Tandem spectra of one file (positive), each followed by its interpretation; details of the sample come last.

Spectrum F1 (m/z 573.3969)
(573.3981 100.0) "precursor" | (89.0598 15.7) "C4H9O2+" | (283.2629 11.8) "C18H35O2+" | (71.0858 7.8) "C5H11+" | (133.0860 6.8)
(87.0441 5.6) "C4H7O2+" | (57.0703 5.4) "C4H9+" | (85.1011 5.2) "C6H13+" | (59.0496 5.1) "C3H7O+" | (199.1692 4.5) "C12H23O2+"
(171.1381 4.2) "C10H19O2+" | (81.0699 3.5) "C6H9+" | (73.0286 3.2) "C3H5O2+" | (95.0853 3.2) "C7H11+"
-> Likely formula C29H58O9 ([M+Na]+, ion C29H58NaO9+). This ion alone may not settle the call. Elutes at 7.6 min.

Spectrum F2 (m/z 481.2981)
(383.3312 100.0) "C27H43O+" | (401.3416 58.4) "C27H45O2+" | (81.0700 55.6) "C6H9+" | (215.1798 52.3) "C16H23+" | (95.0855 51.6) "C7H11+"
(109.1012 50.4) "C8H13+" | (107.0855 48.6) "C8H11+" | (159.1169 44.9) "C12H15+" | (121.1011 40.1) "C9H13+" | (135.1168 38.8) "C10H15+"
(463.2873 38.3) "C27H43O4S+" | (365.3208 37.6) | (147.1168 36.7) "C11H15+" | (161.1325 36.7) "C12H17+"
-> Best ion formula, uncertain: C27H45O5S+. Elutes at 4.8 min.

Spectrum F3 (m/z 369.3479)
(100.0757 100.0) "C5H10NO+" | (85.0285 78.8) "C4H5O2+" | (369.3480 60.3) "precursor" | (310.2734 59.4) "C19H36NO2+" | (83.0493 20.5) "C5H7O+"
(60.0812 9.8) "C3H10N+" | (95.0854 7.4) "C7H11+" | (81.0700 6.1) "C6H9+" | (121.1011 5.7) "C9H13+" | (311.2764 5.6)
(109.1013 5.4) "C8H13+" | (135.1170 4.8) "C10H15+" | (147.1168 4.2) "C11H15+" | (107.0854 3.9)
-> Ion formula C22H45N2O2+; adduct and structure open. Elutes at 6.3 min.

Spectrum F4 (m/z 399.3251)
(381.3156 100.0) "C27H41O+" | (145.1013 28.9) "C11H13+" | (109.1012 28.8) "C8H13+" | (159.1169 21.4) "C12H15+" | (399.3249 20.8) "precursor"
(81.0700 17.6) "C6H9+" | (107.0855 17.2) "C8H11+" | (95.0855 15.9) "C7H11+" | (213.1641 14.7) "C16H21+" | (255.2108 13.4) "C19H27+"
(382.3188 13.0) | (227.1797 12.9) "C17H23+" | (253.1950 12.0) | (119.0856 11.8) "C9H11+"
-> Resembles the [M+H]+ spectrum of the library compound (CC(C)CCCC(C)C1CCC2C3CC4OC45CC(O)CCC5(C)C3CCC12C, m/z 403.3571); the precursor differs by -H4. So [M+H]+ of C27H42O2. Most simply four fewer hydrogens (two more double bonds or rings), position undetermined. Treat the relationship as a lead only. Elutes at 5.0 min.

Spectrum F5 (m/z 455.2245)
(455.2247 100.0) "precursor" | (395.2042 52.2) "C19H32NaO7+" | (335.1826 28.4) "C17H28NaO5+" | (93.0699 24.8) "C7H9+" | (111.0805 19.5) "C7H11O+"
(81.0701 18.7) "C6H9+" | (133.1011 17.4) | (119.0855 16.7) "C9H11+" | (95.0856 16.7) "C7H11+" | (107.0856 16.5) "C8H11+"
(175.1483 15.6) "C13H19+" | (275.1617 14.9) "C15H24NaO3+" | (135.1169 12.8) "C10H15+" | (121.1011 12.6) "C9H13+"
-> Likely formula C21H36O9 ([M+Na]+, ion C21H36NaO9+). Likely class: Carboxylic acids and derivatives. Elutes at 4.9 min.

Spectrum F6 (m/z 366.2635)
(85.0285 100.0) "C4H5O2+" | (366.2640 44.9) "precursor" | (60.0812 19.1) "C3H10N+" | (95.0855 11.2) "C7H11+" | (121.1011 9.8) "C9H13+"
(81.0700 9.5) "C6H9+" | (93.0699 7.6) "C7H9+" | (109.1012 7.2) "C8H13+" | (67.0546 6.6) "C5H7+" | (107.0855 6.5) "C8H11+"
(163.1482 5.6) "C12H19+" | (157.0496 4.7) "C7H9O4+" | (144.1021 4.5) "C7H14NO2+" | (79.0545 4.4) "C6H7+"
-> Ion formula C21H36NO4+; adduct and structure open. Likely class: Fatty Acyls. Elutes at 5.5 min.

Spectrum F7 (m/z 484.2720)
(85.0285 100.0) "C4H5O2+" | (484.2721 78.2) "precursor" | (60.0812 25.6) "C3H10N+" | (162.1125 25.6) "C7H16NO3+" | (189.1638 20.9) "C14H21+"
(119.0855 19.9) "C9H11+" | (133.1010 15.5) | (81.0700 14.3) "C6H9+" | (95.0854 13.7) "C7H11+" | (105.0699 12.6) "C8H9+"
(144.1021 12.5) "C7H14NO2+" | (67.0545 10.6) "C5H7+" | (93.0699 10.3) "C7H9+" | (91.0542 9.4) "C7H7+"
-> Formula only (level 4): ion C25H42NO6S+; adduct uncertain. Elutes at 5.7 min.

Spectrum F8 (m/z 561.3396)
(245.1533 100.0) "C16H21O2+" | (561.3403 70.1) "precursor" | (185.1325 45.1) "C14H17+" | (145.1011 39.4) "C11H13+" | (85.0284 24.3) "C4H5O2+"
(131.0853 18.9) "C10H11+" | (143.0855 18.1) "C11H11+" | (89.0597 17.6) | (227.1430 16.4) "C16H19O+" | (93.0699 15.3) "C7H9+"
(95.0855 14.0) "C7H11+" | (81.0700 13.5) "C6H9+" | (157.1012 13.1) "C12H13+" | (119.0854 12.9) "C9H11+"
-> Likely formula C30H50O8 ([M+Na]+, ion C30H50NaO8+). Elutes at 5.4 min.

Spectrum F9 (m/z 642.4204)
(151.0754 100.0) "C9H11O2+" | (431.3519 69.4) "C28H47O3+" | (191.1065 26.0) "C12H15O2+" | (177.0910 18.7) "C11H13O2+" | (205.1224 18.0) "C13H17O2+"
(413.3417 11.1) "C28H45O2+" | (221.1176 9.9) "C13H17O3+" | (203.1065 9.5) "C13H15O2+" | (89.0597 8.6) | (217.1223 8.4) "C14H17O2+"
(432.3547 7.9) | (561.3977 7.4) "C30H57O9+" | (83.0856 7.2) "C6H11+" | (231.1380 6.8) "C15H19O2+"
-> Likely formula C34H56O10 ([M+NH4]+, ion C34H60NO10+). Elutes at 5.9 min.

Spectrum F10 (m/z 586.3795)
(171.1380 100.0) "C10H19O2+" | (89.0598 33.6) "C4H9O2+" | (73.0287 19.9) "C3H5O2+" | (133.0860 19.4) | (87.0441 18.7) "C4H7O2+"
(197.1531 11.9) "C12H21O2+" | (119.0855 11.7) "C9H11+" | (469.1657 7.5) | (470.1695 7.5) | (85.0285 6.9) "C4H5O2+"
(198.1568 6.2) | (95.0855 5.9) "C7H11+" | (59.0496 5.2) "C3H7O+" | (199.1693 5.2) "C12H23O2+"
-> Likely formula C27H52O12 ([M+NH4]+, ion C27H56NO12+). Likely class: Carboxylic acids and derivatives. Elutes at 5.7 min.
Ranked candidates for C27H52O12 [M+NH4]+: CCCCCCCC(=O)OCCOCCOCCOCCOCCOCCOCCOCCOCCC(=O)O, p=0.48 | CCCCC(CC)C(=O)OCCOCCOCCOCCOCCOCCOCCOCCOCCC(=O)O, p=0.18 | CCCCCCCC(=O)OCCOCCOCCOCCOCCOCCOCCOCCOCC(=O)OC, p=0.04 | something else, p=0.30

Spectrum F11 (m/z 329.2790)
(84.0808 100.0) "C5H10N+" | (85.0284 19.8) "C4H5O2+" | (329.2802 16.1) "precursor" | (266.2474 14.5) "C17H32NO+" | (130.0862 11.9) "C6H12NO2+"
(147.1127 5.7) "C6H15N2O2+" | (129.1022 3.4) | (95.0855 3.2) | (269.1741 3.1)
-> Likely formula C18H36N2O3 ([M+H]+, ion C18H37N2O3+). Likely class: Carboxylic acids and derivatives. Elutes at 5.2 min.
Ranked candidates for C18H36N2O3 [M+H]+: Lauroyl Lysine, CCCCCCCCCCCC(=O)NCCCCC(N)C(=O)O, p=0.19 | Lys-C12:0, CCCCCCCCCCCC(=O)NC(CCCCN)C(=O)O, p=0.08 | something else, p=0.73

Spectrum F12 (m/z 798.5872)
(373.2738 100.0) "C24H37O3+" | (355.2633 91.9) "C24H35O2+" | (391.2843 83.9) "C24H39O4+" | (337.2520 35.1) "C24H33O+" | (89.0598 30.9)
(81.0336 18.4) "C5H5O+" | (79.0544 16.3) "C6H7+" | (133.0860 16.1) | (143.0339 14.7) "C6H7O4+" | (81.0701 13.2) "C6H9+"
(83.0492 12.1) "C5H7O+" | (131.0855 12.0) "C10H11+" | (374.2773 11.7) | (145.0495 11.3) "C6H9O4+"
-> Ion formula C48H80NO8+; adduct and structure open. This ion alone may not settle the call. Elutes at 5.3 min.

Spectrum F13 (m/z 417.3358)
(381.3161 100.0) | (161.1326 77.3) "C12H17+" | (221.1536 70.6) "C14H21O2+" | (81.0700 65.5) "C6H9+" | (109.1012 60.6) "C8H13+"
(121.1012 56.3) "C9H13+" | (107.0855 53.5) "C8H11+" | (95.0855 49.0) "C7H11+" | (85.0285 44.4) | (159.1171 43.9) "C12H15+"
(258.1521 43.8) | (399.3276 42.5) | (145.1012 42.1) "C11H13+" | (93.0699 41.9) "C7H9+"
-> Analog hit: 24-oxocholesterol (LMST01010133) | CC(C)C(=O)CCC(C)C1CCC2C3CC=C4CC(O)CCC4(C)C3CCC12C | [M+H-H2O]+ | delta +34.0055 | +H2O2. Ion formula C27H45O3+. The link is tentative. Elutes at 5.0 min.

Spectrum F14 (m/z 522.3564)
(166.0862 100.0) "C9H12NO2+" | (120.0807 83.4) "C8H10N+" | (209.1170 15.6) "C12H17O3+" | (339.2681 13.8) "C24H35O+" | (162.1124 13.7) "C7H16NO3+"
(504.3467 13.3) "C33H46NO3+" | (321.2571 13.2) "C24H33+" | (149.0961 12.0) "C10H13O+" | (201.1634 10.5) "C15H21+" | (199.1691 9.4) "C12H23O2+"
(85.0648 7.6) "C5H9O+" | (81.0699 7.3) "C6H9+" | (89.0596 7.2) | (215.1792 6.5) "C16H23+"
-> Ion formula C33H48NO4+; adduct and structure open. Likely class: Steroids and steroid derivatives. Elutes at 5.9 min.

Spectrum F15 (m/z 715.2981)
(297.1228 100.0) "C17H17N2O3+" | (583.2551 45.1) "C33H35N4O6+" | (89.0598 27.5) | (133.0859 14.5) | (87.0441 12.3) "C4H7O2+"
(299.1386 8.7) "C17H19N2O3+" | (298.1259 8.5) | (73.0286 7.8) "C3H5O2+" | (584.2576 7.6) | (81.0699 5.6) "C6H9+"
(253.1326 5.4) "C16H17N2O+" | (95.0854 5.1) "C7H11+" | (79.0544 5.0) "C6H7+" | (131.0856 4.8) "C10H11+"
-> Likely formula C38H42N4O10 ([M+H]+, ion C38H43N4O10+). Likely class: Tetrapyrroles and derivatives. Elutes at 5.0 min.

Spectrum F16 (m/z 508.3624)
(454.3313 100.0) "C29H44NO3+" | (134.0448 76.2) "C4H8NO4+" | (379.2993 36.0) "C27H39O+" | (145.1010 30.0) "C11H13+" | (253.1950 29.0) "C19H25+"
(81.0699 27.9) "C6H9+" | (107.0854 23.4) "C8H11+" | (95.0855 23.2) "C7H11+" | (159.1169 21.4) "C12H15+" | (449.2152 20.8)
(93.0698 20.6) "C7H9+" | (89.0597 20.0) | (109.1010 19.2) "C8H13+" | (147.1165 19.2) "C11H15+"
-> Likely formula C29H49NO6 ([M+H]+, ion C29H50NO6+). Likely class: Steroids and steroid derivatives. Elutes at 5.3 min.
Ranked candidates for C29H49NO6 [M+H]+: CC(CCCC(C)C1CCC2C3C(O)CC4CC(O)CCC4(C)C3CC(O)C12C)C(=O)NCC(=O)O (in silico), p=0.12 | something else, p=0.88

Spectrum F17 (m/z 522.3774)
(148.0603 100.0) "C5H10NO4+" | (130.0498 34.4) "C5H8NO3+" | (84.0444 18.1) "C4H6NO+" | (132.1017 14.3) "C6H14NO2+" | (102.0548 13.6) "C4H8NO2+"
(86.0964 10.5) "C5H12N+" | (468.3470 9.7) "C30H46NO3+" | (337.2520 9.2) | (357.2785 6.7) "C24H37O2+" | (319.2412 5.3)
(95.0854 4.5) "C7H11+" | (161.1325 4.4) "C12H17+" | (209.1324 4.2) "C16H17+" | (89.0597 4.1)
-> Likely formula C30H51NO6 ([M+H]+, ion C30H52NO6+). Likely class: Steroids and steroid derivatives. Elutes at 5.2 min.

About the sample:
Organism or sample type: Homo sapiens
Instrument: Q Exactive
Study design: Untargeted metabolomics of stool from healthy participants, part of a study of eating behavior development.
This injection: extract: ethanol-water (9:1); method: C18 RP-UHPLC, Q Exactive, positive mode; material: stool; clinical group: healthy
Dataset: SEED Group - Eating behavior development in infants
